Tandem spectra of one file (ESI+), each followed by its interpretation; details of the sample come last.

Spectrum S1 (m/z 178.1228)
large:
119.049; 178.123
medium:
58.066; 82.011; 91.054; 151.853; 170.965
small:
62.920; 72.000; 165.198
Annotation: Ion formula C11H16NO+; adduct and structure open. Estimated probability 1.00. RT = 6.1 min.
Chance of each structure for C11H16NO [M]+: (3-formylphenyl)methyl-trimethylazanium, C[N+](C)(C)Cc1cccc(C=O)c1 0.34; (2-formylphenyl)methyl-trimethylazanium, C[N+](C)(C)Cc1ccccc1C=O 0.27; trimethyl(phenacyl)azanium, C[N+](C)(C)CC(=O)c1ccccc1 0.16; (4-formylphenyl)methyl-trimethylazanium, C[N+](C)(C)Cc1ccc(C=O)cc1 0.04; other 0.19
Assigned peaks: m/z 178.123 C11H16NO+ precursor; m/z 119.049 C8H7O+ (loss of C3H9N); m/z 91.054 C7H7+ (loss of C4H9NO); m/z 58.066 C3H8N+

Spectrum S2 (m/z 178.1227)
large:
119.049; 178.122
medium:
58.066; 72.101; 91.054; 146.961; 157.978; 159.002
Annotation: Ion formula C11H16NO+; adduct and structure open. Estimated probability 1.00. RT = 6.5 min.
Chance of each structure for C11H16NO [M]+: (3-formylphenyl)methyl-trimethylazanium, C[N+](C)(C)Cc1cccc(C=O)c1 0.34; (2-formylphenyl)methyl-trimethylazanium, C[N+](C)(C)Cc1ccccc1C=O 0.27; trimethyl(phenacyl)azanium, C[N+](C)(C)CC(=O)c1ccccc1 0.16; (4-formylphenyl)methyl-trimethylazanium, C[N+](C)(C)Cc1ccc(C=O)cc1 0.04; other 0.19
Assigned peaks: m/z 178.122 C11H16NO+ precursor; m/z 119.049 C8H7O+ (loss of C3H9N); m/z 91.054 C7H7+ (loss of C4H9NO); m/z 58.066 C3H8N+

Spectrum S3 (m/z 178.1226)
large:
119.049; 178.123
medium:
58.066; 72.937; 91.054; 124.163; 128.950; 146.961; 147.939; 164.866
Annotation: Ion formula C11H16NO+; adduct and structure open. Estimated probability 1.00. RT = 6.9 min.
Chance of each structure for C11H16NO [M]+: (3-formylphenyl)methyl-trimethylazanium, C[N+](C)(C)Cc1cccc(C=O)c1 0.34; (2-formylphenyl)methyl-trimethylazanium, C[N+](C)(C)Cc1ccccc1C=O 0.27; trimethyl(phenacyl)azanium, C[N+](C)(C)CC(=O)c1ccccc1 0.16; (4-formylphenyl)methyl-trimethylazanium, C[N+](C)(C)Cc1ccc(C=O)cc1 0.04; other 0.19
Assigned peaks: m/z 178.123 C11H16NO+ precursor; m/z 119.049 C8H7O+ (loss of C3H9N); m/z 91.054 C7H7+ (loss of C4H9NO); m/z 58.066 C3H8N+

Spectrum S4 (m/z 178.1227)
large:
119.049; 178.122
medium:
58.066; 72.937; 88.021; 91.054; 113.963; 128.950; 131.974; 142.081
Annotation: Ion formula C11H16NO+; adduct and structure open. Estimated probability 1.00. RT = 7.2 min.
Chance of each structure for C11H16NO [M]+: (3-formylphenyl)methyl-trimethylazanium, C[N+](C)(C)Cc1cccc(C=O)c1 0.34; (2-formylphenyl)methyl-trimethylazanium, C[N+](C)(C)Cc1ccccc1C=O 0.27; trimethyl(phenacyl)azanium, C[N+](C)(C)CC(=O)c1ccccc1 0.16; (4-formylphenyl)methyl-trimethylazanium, C[N+](C)(C)Cc1ccc(C=O)cc1 0.04; other 0.19
Assigned peaks: m/z 178.122 C11H16NO+ precursor; m/z 119.049 C8H7O+ (loss of C3H9N); m/z 91.054 C7H7+ (loss of C4H9NO); m/z 58.066 C3H8N+

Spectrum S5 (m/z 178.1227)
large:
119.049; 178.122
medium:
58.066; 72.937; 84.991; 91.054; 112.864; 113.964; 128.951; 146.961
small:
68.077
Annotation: Ion formula C11H16NO+; adduct and structure open. Estimated probability 1.00. RT = 7.6 min.
Chance of each structure for C11H16NO [M]+: (2-formylphenyl)methyl-trimethylazanium, C[N+](C)(C)Cc1ccccc1C=O 0.22; trimethyl(phenacyl)azanium, C[N+](C)(C)CC(=O)c1ccccc1 0.17; (3-formylphenyl)methyl-trimethylazanium, C[N+](C)(C)Cc1cccc(C=O)c1 0.11; (4-formylphenyl)methyl-trimethylazanium, C[N+](C)(C)Cc1ccc(C=O)cc1 0.07; other 0.43
Assigned peaks: m/z 178.122 C11H16NO+ precursor; m/z 119.049 C8H7O+ (loss of C3H9N); m/z 91.054 C7H7+ (loss of C4H9NO); m/z 58.066 C3H8N+

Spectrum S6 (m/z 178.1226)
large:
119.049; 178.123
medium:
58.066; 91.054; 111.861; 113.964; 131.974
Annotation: Ion formula C11H16NO+; adduct and structure open. Estimated probability 1.00. RT = 8.0 min.
Chance of each structure for C11H16NO [M]+: (3-formylphenyl)methyl-trimethylazanium, C[N+](C)(C)Cc1cccc(C=O)c1 0.34; (2-formylphenyl)methyl-trimethylazanium, C[N+](C)(C)Cc1ccccc1C=O 0.27; trimethyl(phenacyl)azanium, C[N+](C)(C)CC(=O)c1ccccc1 0.16; (4-formylphenyl)methyl-trimethylazanium, C[N+](C)(C)Cc1ccc(C=O)cc1 0.04; other 0.19
Assigned peaks: m/z 178.123 C11H16NO+ precursor; m/z 119.049 C8H7O+ (loss of C3H9N); m/z 91.054 C7H7+ (loss of C4H9NO); m/z 58.066 C3H8N+

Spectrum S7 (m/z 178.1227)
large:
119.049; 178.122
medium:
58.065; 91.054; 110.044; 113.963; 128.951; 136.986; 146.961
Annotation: Ion formula C11H16NO+; adduct and structure open. Estimated probability 1.00. RT = 8.4 min.
Chance of each structure for C11H16NO [M]+: (2-formylphenyl)methyl-trimethylazanium, C[N+](C)(C)Cc1ccccc1C=O 0.22; trimethyl(phenacyl)azanium, C[N+](C)(C)CC(=O)c1ccccc1 0.17; (3-formylphenyl)methyl-trimethylazanium, C[N+](C)(C)Cc1cccc(C=O)c1 0.11; (4-formylphenyl)methyl-trimethylazanium, C[N+](C)(C)Cc1ccc(C=O)cc1 0.07; other 0.43
Assigned peaks: m/z 178.122 C11H16NO+ precursor; m/z 119.049 C8H7O+ (loss of C3H9N); m/z 91.054 C7H7+ (loss of C4H9NO); m/z 58.065 C3H8N+

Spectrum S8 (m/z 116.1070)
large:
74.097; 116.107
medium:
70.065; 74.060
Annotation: Ion formula C6H14NO+; adduct and structure open. Estimated probability 1.00. RT = 8.6 min.
Assigned peaks: m/z 116.107 C6H14NO+ precursor; m/z 74.097 C4H12N+ (loss of C2H2O); m/z 74.060 C3H8NO+ (loss of C3H6); m/z 70.065 C4H8N+ (loss of C2H6O)

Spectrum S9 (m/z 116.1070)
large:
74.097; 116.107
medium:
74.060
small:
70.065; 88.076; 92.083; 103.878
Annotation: Ion formula C6H14NO+; adduct and structure open. Estimated probability 1.00. RT = 9.0 min.
Assigned peaks: m/z 116.107 C6H14NO+ precursor; m/z 74.097 C4H12N+ (loss of C2H2O); m/z 74.060 C3H8NO+ (loss of C3H6)

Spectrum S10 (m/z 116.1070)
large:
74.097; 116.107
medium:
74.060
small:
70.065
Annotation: Ion formula C6H14NO+; adduct and structure open. Estimated probability 1.00. RT = 9.3 min.
Assigned peaks: m/z 116.107 C6H14NO+ precursor; m/z 74.097 C4H12N+ (loss of C2H2O); m/z 74.060 C3H8NO+ (loss of C3H6)

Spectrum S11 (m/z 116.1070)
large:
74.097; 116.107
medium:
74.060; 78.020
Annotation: Ion formula C6H14NO+; adduct and structure open. Class: Carboxylic acids and derivatives. Estimated probability 1.00. RT = 10.2 min.
Assigned peaks: m/z 116.107 C6H14NO+ precursor; m/z 74.097 C4H12N+ (loss of C2H2O); m/z 74.060 C3H8NO+ (loss of C3H6)

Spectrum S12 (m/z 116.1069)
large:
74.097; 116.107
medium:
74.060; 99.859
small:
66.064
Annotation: Ion formula C6H14NO+; adduct and structure open. Estimated probability 1.00. RT = 10.6 min.
Assigned peaks: m/z 116.107 C6H14NO+ precursor; m/z 74.097 C4H12N+ (loss of C2H2O); m/z 74.060 C3H8NO+ (loss of C3H6)

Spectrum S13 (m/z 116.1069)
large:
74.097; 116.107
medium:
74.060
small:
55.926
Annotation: Ion formula C6H14NO+; adduct and structure open. Class: Carboxylic acids and derivatives. Estimated probability 1.00. RT = 11.0 min.
Assigned peaks: m/z 116.107 C6H14NO+ precursor; m/z 74.097 C4H12N+ (loss of C2H2O); m/z 74.060 C3H8NO+ (loss of C3H6)

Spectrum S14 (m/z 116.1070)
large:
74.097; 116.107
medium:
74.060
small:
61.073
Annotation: Ion formula C6H14NO+; adduct and structure open. Class: Carboxylic acids and derivatives. Estimated probability 1.00. RT = 11.4 min.
Assigned peaks: m/z 116.107 C6H14NO+ precursor; m/z 74.097 C4H12N+ (loss of C2H2O); m/z 74.060 C3H8NO+ (loss of C3H6)

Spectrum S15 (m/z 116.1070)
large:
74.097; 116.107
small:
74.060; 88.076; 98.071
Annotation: Ion formula C6H14NO+; adduct and structure open. Class: Carboxylic acids and derivatives. Estimated probability 1.00. RT = 11.7 min.
Assigned peaks: m/z 116.107 C6H14NO+ precursor; m/z 74.097 C4H12N+ (loss of C2H2O)

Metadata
Instrument: Q Exactive
Study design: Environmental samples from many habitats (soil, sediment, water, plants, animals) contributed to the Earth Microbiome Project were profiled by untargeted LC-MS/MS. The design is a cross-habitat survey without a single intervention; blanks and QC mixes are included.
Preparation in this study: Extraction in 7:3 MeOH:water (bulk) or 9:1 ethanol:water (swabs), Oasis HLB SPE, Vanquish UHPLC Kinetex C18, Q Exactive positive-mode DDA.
Sample: run type: pooled QC; method: C18 reversed-phase, positive mode, Q Exactive DDA
Dataset: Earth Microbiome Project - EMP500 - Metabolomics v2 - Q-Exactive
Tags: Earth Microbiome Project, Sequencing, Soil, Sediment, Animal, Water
